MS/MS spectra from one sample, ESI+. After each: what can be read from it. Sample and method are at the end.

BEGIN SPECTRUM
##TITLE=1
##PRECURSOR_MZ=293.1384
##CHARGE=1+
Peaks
145.101	35.2% [C11H13+ (loss of C5H8O5)]
159.081	31.2% [C11H11O+ (loss of C5H10O4)]
173.096	45.9% [C12H13O+ (loss of C4H8O4)]
179.070	68.5% [C10H11O3+ (loss of C6H10O2)]
181.086	28.6% [C10H13O3+ (loss of C6H8O2)]
187.112	47.3% [C13H15O+ (loss of C3H6O4)]
201.091	28.4% [C13H13O2+ (loss of C3H8O3)]
215.107	100.0% [C14H15O2+ (loss of C2H6O3)]
233.081	32.3% [C13H13O4+ (loss of C3H8O)]
233.117	59.5% [C14H17O3+ (loss of C2H4O2)]
261.113	29.7% [C15H17O4+ (loss of CH4O)]
275.128	71.8% [C16H19O4+ (loss of H2O)]
275.164	30.6%
293.139	79.6% [C16H21O5+ (precursor)]
END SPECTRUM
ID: Composition C16H21O5+; not identified further. Eluted at 7.4 min.

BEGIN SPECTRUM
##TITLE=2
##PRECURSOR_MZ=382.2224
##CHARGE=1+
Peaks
117.055	46.2% [C5H9O3+]
169.122	93.2% [C10H17O2+]
287.128	39.1% [C17H19O4+ (loss of C3H13NO2)]
301.180	51.4% [C19H25O3+ (loss of CH7NO3)]
305.138	37.2% [C17H21O5+ (loss of C3H11NO)]
315.159	34.3% [C19H23O4+ (loss of CH9NO2)]
319.154	52.5% [C18H23O5+ (loss of C2H9NO)]
319.191	37.2% [C19H27O4+ (loss of CH5NO2)]
329.175	52.9% [C20H25O4+ (loss of 2 H2O + NH3)]
333.133	43.4%
347.148	63.3%
347.186	100.0% [C20H27O5+ (loss of H2O + NH3)]
365.158	68.2%
365.197	66.2% [C20H29O6+ (loss of NH3)]
END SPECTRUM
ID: Ion C20H32NO6+, likely [M+NH4]+ of C20H28O6; structure open. Eluted at 7.4 min.

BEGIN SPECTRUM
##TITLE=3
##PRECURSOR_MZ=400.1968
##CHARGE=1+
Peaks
245.118	52.7%
273.112	52.9% [C16H17O4+ (loss of C3H13NO4)]
287.128	48.1% [C17H19O4+ (loss of C2H11NO4)]
287.164	50.4% [C18H23O3+ (loss of CH7NO5)]
291.123	44.0% [C16H19O5+ (loss of C3H11NO3)]
305.139	76.4% [C17H21O5+ (loss of C2H9NO3)]
333.133	80.6% [C18H21O6+ (loss of CH9NO2)]
333.170	56.9%
337.165	50.1% [C18H25O6+ (loss of CH5NO2)]
347.185	46.5%
351.144	100.0% [C18H23O7+ (loss of CH7NO)]
365.159	78.1% [C19H25O7+ (loss of H2O + NH3)]
365.197	44.3%
383.170	54.7% [C19H27O8+ (loss of NH3)]
END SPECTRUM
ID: Ion C19H30NO8+, likely [M+NH4]+ of C19H26O8; structure open. Eluted at 7.4 min.

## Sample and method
Source given for the study: Ocean Environmental Samples
Acquired on: Q Exactive
Method: Q Exactive
Title: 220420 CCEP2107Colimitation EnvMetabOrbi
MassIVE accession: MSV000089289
